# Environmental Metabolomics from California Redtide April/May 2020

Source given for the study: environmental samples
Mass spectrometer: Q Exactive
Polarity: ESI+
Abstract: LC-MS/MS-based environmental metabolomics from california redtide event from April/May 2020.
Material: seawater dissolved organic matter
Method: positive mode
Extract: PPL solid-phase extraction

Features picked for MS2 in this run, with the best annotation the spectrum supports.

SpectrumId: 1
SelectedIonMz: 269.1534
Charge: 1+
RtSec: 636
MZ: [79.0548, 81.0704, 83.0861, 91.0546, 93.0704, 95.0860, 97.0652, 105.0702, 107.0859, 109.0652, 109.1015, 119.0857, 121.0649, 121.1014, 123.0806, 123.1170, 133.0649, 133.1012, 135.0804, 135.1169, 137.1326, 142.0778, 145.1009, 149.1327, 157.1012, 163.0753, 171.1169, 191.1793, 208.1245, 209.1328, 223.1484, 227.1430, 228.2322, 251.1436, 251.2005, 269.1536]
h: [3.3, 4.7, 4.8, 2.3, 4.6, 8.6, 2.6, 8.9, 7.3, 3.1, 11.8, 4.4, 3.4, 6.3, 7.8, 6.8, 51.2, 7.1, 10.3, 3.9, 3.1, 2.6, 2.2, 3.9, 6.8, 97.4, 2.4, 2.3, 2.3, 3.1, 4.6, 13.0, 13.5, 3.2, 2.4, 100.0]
assignment: [null, "C6H9+", "C6H11+", null, "C7H9+", "C7H11+", null, "C8H9+", "C8H11+", null, "C8H13+", "C9H11+", null, null, null, "C9H15+", "C9H9O+", null, "C9H11O+", "C10H15+", null, null, null, "C11H17+", "C12H13+", "C10H11O2+", null, null, null, null, "C17H19+ (loss of CH2O2)", "C16H19O+ (loss of C2H2O)", null, null, null, "precursor"]
-> Composition C18H21O2+; not identified further. Confidence 0.97.

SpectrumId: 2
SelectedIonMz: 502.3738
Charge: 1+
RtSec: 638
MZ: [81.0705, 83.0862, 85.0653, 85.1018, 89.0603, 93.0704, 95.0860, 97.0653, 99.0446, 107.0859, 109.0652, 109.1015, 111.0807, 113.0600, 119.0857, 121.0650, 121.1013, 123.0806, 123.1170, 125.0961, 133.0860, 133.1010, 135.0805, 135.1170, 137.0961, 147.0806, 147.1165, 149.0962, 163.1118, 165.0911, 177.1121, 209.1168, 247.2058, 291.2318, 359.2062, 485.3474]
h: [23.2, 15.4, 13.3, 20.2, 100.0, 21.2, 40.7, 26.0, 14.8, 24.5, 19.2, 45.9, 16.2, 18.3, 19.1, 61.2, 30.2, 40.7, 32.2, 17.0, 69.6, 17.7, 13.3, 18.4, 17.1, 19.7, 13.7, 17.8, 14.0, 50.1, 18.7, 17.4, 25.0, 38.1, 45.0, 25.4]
assignment: ["C6H9+", "C6H11+", "C5H9O+", "C6H13+", null, "C7H9+", "C7H11+", "C6H9O+", "C5H7O2+", "C8H11+", "C7H9O+", "C8H13+", "C7H11O+", "C6H9O2+", "C9H11+", "C8H9O+", null, null, "C9H15+", "C8H13O+", null, null, "C9H11O+", "C10H15+", null, "C10H11O+", "C11H15+", "C10H13O+", "C11H15O+", "C10H13O2+", null, "C12H17O3+", "C17H27O+", null, "C18H31O7+", "C27H49O7+ (loss of NH3)"]
-> Composition C27H52NO7+; not identified further. Confidence 1.00.

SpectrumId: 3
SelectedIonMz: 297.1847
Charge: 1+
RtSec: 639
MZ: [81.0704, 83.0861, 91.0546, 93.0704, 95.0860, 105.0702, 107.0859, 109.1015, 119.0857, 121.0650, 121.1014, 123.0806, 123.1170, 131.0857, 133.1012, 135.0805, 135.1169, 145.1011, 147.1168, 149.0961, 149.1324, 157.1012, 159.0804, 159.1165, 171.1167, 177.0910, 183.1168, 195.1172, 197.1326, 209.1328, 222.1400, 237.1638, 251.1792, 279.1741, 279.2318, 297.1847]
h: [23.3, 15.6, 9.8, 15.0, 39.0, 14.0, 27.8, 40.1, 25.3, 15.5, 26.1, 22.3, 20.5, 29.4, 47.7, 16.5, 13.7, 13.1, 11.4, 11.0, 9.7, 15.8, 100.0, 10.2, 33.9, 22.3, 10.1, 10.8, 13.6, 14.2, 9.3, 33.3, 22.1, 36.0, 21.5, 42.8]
assignment: ["C6H9+", "C6H11+", "C7H7+", "C7H9+", "C7H11+", "C8H9+", "C8H11+", "C8H13+", "C9H11+", "C8H9O+", null, null, "C9H15+", "C10H11+", null, "C9H11O+", "C10H15+", "C11H13+", "C11H15+", "C10H13O+", "C11H17+", "C12H13+", "C11H11O+", "C12H15+", "C13H15+", "C11H13O2+", "C14H15+", "C15H15+", "C15H17+", "C16H17+ (loss of C4H8O2)", null, "C18H21+ (loss of C2H4O2)", "C19H23+ (loss of CH2O2)", "C20H23O+ (loss of H2O)", null, "precursor"]
-> Composition C20H25O2+; not identified further. Confidence 1.00.

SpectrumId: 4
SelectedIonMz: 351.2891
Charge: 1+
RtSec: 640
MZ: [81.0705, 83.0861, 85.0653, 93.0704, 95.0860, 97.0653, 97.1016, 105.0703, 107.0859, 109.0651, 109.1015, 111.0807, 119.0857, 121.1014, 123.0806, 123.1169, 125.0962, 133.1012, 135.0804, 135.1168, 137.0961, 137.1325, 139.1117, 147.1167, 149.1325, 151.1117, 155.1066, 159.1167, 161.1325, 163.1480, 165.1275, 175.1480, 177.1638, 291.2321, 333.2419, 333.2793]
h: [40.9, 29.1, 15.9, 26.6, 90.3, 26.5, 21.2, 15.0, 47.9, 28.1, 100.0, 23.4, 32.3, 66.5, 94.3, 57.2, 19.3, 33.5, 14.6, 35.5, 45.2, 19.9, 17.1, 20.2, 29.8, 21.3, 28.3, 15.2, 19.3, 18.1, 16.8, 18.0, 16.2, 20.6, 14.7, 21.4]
assignment: ["C6H9+", "C6H11+", "C5H9O+", "C7H9+", "C7H11+", "C6H9O+", "C7H13+", "C8H9+", "C8H11+", "C7H9O+", "C8H13+", "C7H11O+", "C9H11+", null, null, "C9H15+", "C8H13O+", null, "C9H11O+", "C10H15+", null, "C10H17+", "C9H15O+", "C11H15+", "C11H17+", "C10H15O+", "C9H15O2+", "C12H15+", "C12H17+", "C12H19+", "C11H17O+", "C13H19+", "C13H21+", "C19H31O2+ (loss of C3H8O)", null, "C22H37O2+ (loss of H2O)"]
-> Composition C22H39O3+; not identified further. Confidence 0.98.

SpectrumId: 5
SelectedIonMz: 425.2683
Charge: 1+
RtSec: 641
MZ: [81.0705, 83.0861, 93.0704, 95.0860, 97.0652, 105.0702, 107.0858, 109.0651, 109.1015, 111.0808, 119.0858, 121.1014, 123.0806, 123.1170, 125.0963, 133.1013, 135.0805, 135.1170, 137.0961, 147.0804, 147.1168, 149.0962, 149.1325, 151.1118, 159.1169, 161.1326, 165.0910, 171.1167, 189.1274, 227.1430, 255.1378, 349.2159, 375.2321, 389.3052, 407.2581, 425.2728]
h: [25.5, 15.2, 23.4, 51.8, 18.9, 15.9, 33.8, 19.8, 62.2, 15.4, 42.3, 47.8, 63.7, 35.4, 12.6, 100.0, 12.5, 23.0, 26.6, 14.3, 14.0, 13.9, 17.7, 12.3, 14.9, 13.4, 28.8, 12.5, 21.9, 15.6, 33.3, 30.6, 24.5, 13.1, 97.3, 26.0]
assignment: ["C6H9+", "C6H11+", "C7H9+", "C7H11+", "C6H9O+", "C8H9+", "C8H11+", "C7H9O+", "C8H13+", null, "C9H11+", null, null, "C9H15+", null, null, "C9H11O+", "C10H15+", null, null, "C11H15+", "C10H13O+", "C11H17+", "C10H15O+", "C12H15+", "C12H17+", null, null, null, "C16H19O+", "C17H19O2+", null, null, null, "C27H35O3+ (loss of H2O)", "precursor"]
-> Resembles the [M+H]+ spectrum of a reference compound (CC1=C(CCC(C)CC(=O)O)C2(C)CCCC(C)(C)C2C(=O)C1, m/z 321.2424); the precursor differs by +C7H4O. (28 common, 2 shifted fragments) So [M+H]+ of C27H36O4. The link is tentative.
